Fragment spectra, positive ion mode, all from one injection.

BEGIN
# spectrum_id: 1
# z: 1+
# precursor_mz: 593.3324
* 126.090,4.3 = C7H12NO+
* 166.085,4.0
* 180.101,3.5
* 227.149,1.8
* 271.145,2.3
* 285.156,4.4 = C12H21N4O4+
* 303.168,3.0
* 327.168,2.1
* 343.166,29.7
* 344.172,60.4
* 345.179,70.5 = C19H25N2O4+
* 346.181,12.9
* 468.249,12.3
* 469.252,9.6
* 470.264,100.0 = C26H36N3O5+
* 471.267,22.6
* 472.272,2.5
* 593.330,22.8 = precursor
END
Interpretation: C33H45N4O6+; most likely C33H44N4O6 as [M+H]+. No structure assigned. Confidence 0.99. Observed at 264 s.
Structure candidates for C33H44N4O6 [M+H]+, most likely first: Urobilinogen, CCC1=C(C)C(Cc2[nH]c(Cc3[nH]c(CC4NC(=O)C(C)=C4CC)c(C)c3CCC(=O)O)c(CCC(=O)O)c2C)NC1=O: 0.49 | CCC1=C(C)C(Cc2[nH]c(Cc3[nH]c(CC4NC(=O)C(CC)=C4C)c(C)c3CCC(=O)O)c(CCC(=O)O)c2C)NC1=O: 0.03 | CCC=C(C)C(Cc1[nH]c(C=C2N=C(CC3NC(=O)C(C)=C3CC)C(C)=C2CCC(=O)O)c(CCC(=O)O)c1C)NC=O: 0.03 | something else: 0.45

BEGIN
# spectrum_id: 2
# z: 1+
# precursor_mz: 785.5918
* 135.117,5.2 = C10H15+
* 147.117,3.5
* 149.133,3.5
* 161.133,7.9 = C12H17+
* 175.148,5.4 = C13H19+
* 181.123,3.5
* 195.138,4.5 = C12H19O2+
* 201.164,3.3
* 215.179,3.7
* 221.154,5.3 = C14H21O2+
* 247.169,4.5 = C16H23O2+
* 257.226,3.6
* 261.186,3.7
* 275.200,3.6
* 339.267,10.1 = C24H35O+
* 357.279,100.0 = C24H37O2+
* 358.282,26.8
* 359.285,4.4
END
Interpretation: Ion formula C48H81O8+; adduct and structure open. Confidence 1.00. Observed at 336 s.
Structure candidates for C24H40O4 [2M+H]+, most likely first: Deoxycholic acid, CC(CCC(=O)O)C1CCC2C3CCC4CC(O)CCC4(C)C3CC(O)C12C: 0.30 | ChenoDeoxyCholic acid, CC(CCC(=O)O)C1CCC2C3C(O)CC4CC(O)CCC4(C)C3CCC12C: 0.13 | Hyodeoxycholic acid, CC(CCC(=O)O)C1CCC2C3CC(O)C4CC(O)CCC4(C)C3CCC12C: 0.05 | CC(CCC(=O)O)C1CCC2C3CCC4CC(O)CCC4(C)C3C(O)CC12C: 0.04 | 1beta,3alpha-Dihydroxy-5beta-cholan-24-oic Acid, CC(CCC(=O)O)C1CCC2C3CCC4CC(O)CC(O)C4(C)C3CCC12C: 0.03 | something else: 0.45

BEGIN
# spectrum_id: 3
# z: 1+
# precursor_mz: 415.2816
* 105.070,28.1 = C8H9+
* 109.100,29.8 = C8H13+
* 119.086,23.9 = C9H11+
* 121.101,44.3 = C9H13+
* 133.102,28.5 = C10H13+
* 135.117,63.8 = C10H15+
* 145.102,25.8 = C11H13+
* 147.117,71.0 = C11H15+
* 149.132,26.9 = C11H17+
* 161.133,83.2 = C12H17+
* 163.148,23.7 = C12H19+
* 175.148,36.2 = C13H19+
* 189.164,43.1 = C14H21+
* 201.164,29.1 = C15H21+
* 215.180,46.5 = C16H23+
* 229.196,23.5 = C17H25+
* 357.279,100.0 = C24H37O2+ (H3NaO2 lost)
* 358.282,37.1
END
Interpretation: Ion formula C24H40NaO4+; adduct and structure open. Likely class: Steroids and steroid derivatives. Confidence 1.00. Observed at 337 s.

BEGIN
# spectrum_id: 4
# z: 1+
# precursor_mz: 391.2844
* 107.086,33.6 = C8H11+
* 121.099,32.8
* 131.086,35.0 = C10H11+
* 133.101,56.7 = C10H13+
* 145.099,39.2
* 147.116,93.3 = C11H15+
* 159.116,100.0 = C12H15+
* 161.132,50.5 = C12H17+
* 171.119,42.2
* 173.131,78.7 = C13H17+
* 175.112,35.2 = C12H15O+
* 185.132,34.7 = C14H17+
* 199.148,53.5 = C15H19+
* 201.165,32.5
* 215.181,39.4
* 327.265,32.5 = C23H35O+ (CH2O2 + H2O lost)
* 337.250,53.8 = C24H33O+ (3 H2O lost)
* 355.264,72.3 = C24H35O2+ (2 H2O lost)
END
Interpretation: Ion formula C24H39O4+; adduct and structure open. Possibly formed in the source. Confidence 1.00. Observed at 341 s.

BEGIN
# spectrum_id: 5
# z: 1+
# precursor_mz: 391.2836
* 121.100,31.3 = C9H13+
* 131.085,25.4 = C10H11+
* 133.101,31.6 = C10H13+
* 147.116,28.5 = C11H15+
* 159.116,61.8 = C12H15+
* 161.134,51.5
* 171.118,32.0 = C13H15+
* 173.132,29.4 = C13H17+
* 199.147,38.9 = C15H19+
* 201.161,28.0
* 213.163,34.8 = C16H21+
* 215.179,26.6 = C16H23+
* 227.180,21.6 = C17H23+
* 309.256,31.0 = C23H33+ (CH6O4 lost)
* 327.265,28.6 = C23H35O+ (CH2O2 + H2O lost)
* 337.249,26.6 = C24H33O+ (3 H2O lost)
* 355.262,100.0 = C24H35O2+ (2 H2O lost)
* 373.272,90.5 = C24H37O3+ (H2O lost)
END
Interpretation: Ion formula C24H39O4+; adduct and structure open. Possibly formed in the source. Confidence 1.00. Observed at 343 s.

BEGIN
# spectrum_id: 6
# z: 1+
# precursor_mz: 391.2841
* 105.070,26.7 = C8H9+
* 119.086,28.0 = C9H11+
* 133.101,34.9 = C10H13+
* 145.101,34.4 = C11H13+
* 147.117,40.9 = C11H15+
* 159.117,90.4 = C12H15+
* 161.132,41.8 = C12H17+
* 173.133,26.5 = C13H17+
* 177.127,25.9 = C12H17O+
* 185.131,27.9 = C14H17+
* 187.148,28.5 = C14H19+
* 199.148,43.9 = C15H19+
* 201.164,26.9 = C15H21+
* 213.164,30.8 = C16H21+
* 215.178,32.7 = C16H23+
* 337.253,31.6 = C24H33O+ (3 H2O lost)
* 355.263,100.0 = C24H35O2+ (2 H2O lost)
* 373.273,85.2 = C24H37O3+ (H2O lost)
END
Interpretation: Ion formula C24H39O4+; adduct and structure open. Possibly formed in the source. Confidence 1.00. Observed at 344 s.

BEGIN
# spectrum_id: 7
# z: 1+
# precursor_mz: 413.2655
* 107.085,8.6 = C8H11+
* 119.087,6.4
* 121.102,9.2 = C9H13+
* 123.118,9.4
* 133.102,8.4 = C10H13+
* 135.116,10.7 = C10H15+
* 147.119,7.9
* 161.133,10.5 = C12H17+
* 175.117,6.6
* 175.147,5.7 = C13H19+
* 189.164,9.1 = C14H21+
* 215.175,6.8
* 221.155,6.3 = C14H21O2+
* 231.210,6.2 = C17H27+
* 245.173,6.3 = C13H25O4+
* 247.166,7.3 = C14H24NaO2+
* 357.276,26.3
* 413.263,100.0 = precursor
END
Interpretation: C24H38NaO4+; most likely C24H38O4 as [M+Na]+. No structure assigned. Likely class: Steroids and steroid derivatives. Confidence 0.99. Observed at 344 s.
Structure candidates for C24H38O4 [M+Na]+, most likely first: Apocholic acid, CC(CCC(=O)O)C1CCC2=C3CCC4CC(O)CCC4(C)C3CC(O)C21C: 0.30 | 7alpha-hydroxy-3-oxo-5beta-cholan-24-oate, CC(CCC(=O)O)C1CCC2C3C(O)CC4CC(=O)CCC4(C)C3CCC12C: 0.16 | 3beta,6beta-Dihydroxychol-4-en-24-oic Acid, CC(CCC(=O)O)C1CCC2C3CC(O)C4=CC(O)CCC4(C)C3CCC12C: 0.14 | 3beta-Hydroxy-11-oxo-5beta-cholan-24-oic Acid, CC(CCC(=O)O)C1CCC2C3CCC4CC(O)CCC4(C)C3C(=O)CC12C: 0.05 | something else: 0.35

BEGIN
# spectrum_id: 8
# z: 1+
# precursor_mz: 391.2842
* 95.086,19.6 = C7H11+
* 105.070,28.7 = C8H9+
* 133.102,33.2 = C10H13+
* 135.116,19.8 = C10H15+
* 145.101,26.2 = C11H13+
* 147.117,32.3 = C11H15+
* 159.117,89.6 = C12H15+
* 161.133,32.2 = C12H17+
* 173.132,21.8 = C13H17+
* 177.127,19.7 = C12H17O+
* 185.131,21.4 = C14H17+
* 195.136,22.1 = C12H19O2+
* 199.148,29.7 = C15H19+
* 213.164,32.7 = C16H21+
* 337.251,29.8 = C24H33O+ (3 H2O lost)
* 355.262,100.0 = C24H35O2+ (2 H2O lost)
* 356.266,27.1
* 373.272,57.6 = C24H37O3+ (H2O lost)
END
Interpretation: Ion formula C24H39O4+; adduct and structure open. Possibly formed in the source. Confidence 1.00. Observed at 345 s.

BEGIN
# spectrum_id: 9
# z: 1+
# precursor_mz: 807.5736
* 357.280,7.5 = C24H37O2+
* 358.280,2.5
* 359.287,1.7
* 403.270,1.4
* 413.268,2.8
* 415.282,100.0
* 416.285,30.8
* 417.286,5.2
* 431.243,1.1
* 433.292,13.2
* 434.293,5.2
* 449.253,1.3
* 608.918,1.2
END
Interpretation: Ion formula C48H80NaO8+; adduct and structure open. Likely class: Steroids and steroid derivatives. Confidence 0.97. Observed at 377 s.

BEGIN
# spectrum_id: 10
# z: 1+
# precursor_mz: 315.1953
* 129.071,6.6 = C10H9+
* 131.086,8.6 = C10H11+
* 145.064,5.9 = C10H9O+
* 147.080,9.2 = C10H11O+
* 147.118,4.2
* 157.065,15.4 = C11H9O+
* 171.081,19.3 = C12H11O+
* 172.088,6.3
* 173.131,4.4
* 187.112,100.0 = C13H15O+
* 188.115,9.9
* 199.111,20.1 = C14H15O+
* 209.135,6.0
* 213.128,15.8 = C15H17O+
* 214.132,7.0
* 227.143,7.1 = C16H19O+ (C4H8O2 lost)
* 269.190,5.8 = C19H25O+ (CH2O2 lost)
* 315.193,10.6 = precursor
END
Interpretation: Putatively 1,4a-dimethyl-9-oxo-7-propan-2-yl-3,4,10,10a-tetrahydro-2H-phenanthrene-1-carboxylic acid (C20H26O3, [M+H]+): CC(C)c1ccc2c(c1)C(=O)CC1C(C)(C(=O)O)CCCC21C. Observed at 395 s.

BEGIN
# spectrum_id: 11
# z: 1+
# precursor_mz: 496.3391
* 98.987,6.6
* 104.107,25.7 = C5H14NO+
* 105.116,5.1
* 125.001,5.5
* 163.013,7.0
* 173.131,5.0 = C13H17+
* 175.148,5.1 = C13H19+
* 184.073,100.0 = C5H15NO4P+
* 213.050,5.4 = C6H14O6P+
* 255.115,5.5
* 298.926,5.4
* 318.989,5.5
* 381.122,5.2
* 446.051,4.9
* 475.672,5.3
* 478.329,6.4 = C24H49NO6P+ (H2O lost)
* 493.313,5.7
* 496.342,15.1 = precursor
END
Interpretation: lysophosphatidylcholine; LPC 16:0; C24H50NO7P; [M+H]+. Observed at 402 s.

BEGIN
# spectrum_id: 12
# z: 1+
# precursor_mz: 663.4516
* 184.888,5.2
* 245.083,3.6
* 363.170,3.7
* 383.140,14.0 = C22H24O4P+
* 384.148,3.7
* 439.200,38.3 = C26H32O4P+
* 440.203,12.6
* 495.265,100.0 = C30H40O4P+
* 496.269,38.9
* 497.271,4.6
* 551.327,56.7 = C34H48O4P+
* 551.396,4.0
* 552.329,26.9
* 553.324,4.5
* 607.389,22.5 = C38H56O4P+ (C4H8 lost)
* 608.395,12.5
* 609.400,5.1
* 663.452,13.4 = precursor
END
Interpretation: [M+H]+ of C42H63O4P. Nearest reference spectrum Tris(2,4-di-tert-butylphenyl)phosphate, CC(C)(C)c1ccc(OP(=O)(Oc2ccc(C(C)(C)C)cc2C(C)(C)C)Oc2ccc(C(C)(C)C)cc2C(C)(C)C)c(C(C)(C)C)c1; the fit is partial, so an isomer is as likely. Observed at 577 s.

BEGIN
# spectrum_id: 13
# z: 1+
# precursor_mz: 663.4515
* 307.112,2.1
* 327.082,1.9
* 363.173,2.3
* 383.138,12.6 = C22H24O4P+
* 384.142,2.3
* 439.201,34.1 = C26H32O4P+
* 440.203,13.6
* 495.267,100.0 = C30H40O4P+
* 496.268,31.9
* 497.272,7.2
* 551.266,2.0
* 551.327,50.3 = C34H48O4P+
* 552.329,28.6
* 553.336,2.7
* 607.388,36.0 = C38H56O4P+ (C4H8 lost)
* 608.395,13.1
* 609.398,2.3
* 663.451,14.3 = precursor
END
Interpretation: [M+H]+ of Tris(2,4-di-tert-butylphenyl)phosphate (C42H63O4P); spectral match. CC(C)(C)c1ccc(OP(=O)(Oc2ccc(C(C)(C)C)cc2C(C)(C)C)Oc2ccc(C(C)(C)C)cc2C(C)(C)C)c(C(C)(C)C)c1. Observed at 581 s.

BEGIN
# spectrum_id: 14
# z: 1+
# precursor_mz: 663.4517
* 251.044,2.0
* 307.114,1.8
* 327.080,3.0
* 363.170,1.8
* 383.140,7.5 = C22H24O4P+
* 384.148,3.4
* 439.203,35.0 = C26H32O4P+
* 440.206,10.8
* 495.264,100.0 = C30H40O4P+
* 496.269,31.3
* 497.272,9.3
* 551.327,68.2 = C34H48O4P+
* 552.331,30.1
* 553.331,4.8
* 607.388,37.9 = C38H56O4P+ (C4H8 lost)
* 608.393,16.4
* 609.393,4.2
* 663.452,10.7 = precursor
END
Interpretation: [M+H]+ of Tris(2,4-di-tert-butylphenyl)phosphate (C42H63O4P); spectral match. CC(C)(C)c1ccc(OP(=O)(Oc2ccc(C(C)(C)C)cc2C(C)(C)C)Oc2ccc(C(C)(C)C)cc2C(C)(C)C)c(C(C)(C)C)c1. Observed at 583 s.

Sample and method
The study covers: Homo sapiens, Rattus norvegicus
Instrument: maXis
Preparation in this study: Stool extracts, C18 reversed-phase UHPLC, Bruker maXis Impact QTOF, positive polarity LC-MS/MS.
Material: stool
Method: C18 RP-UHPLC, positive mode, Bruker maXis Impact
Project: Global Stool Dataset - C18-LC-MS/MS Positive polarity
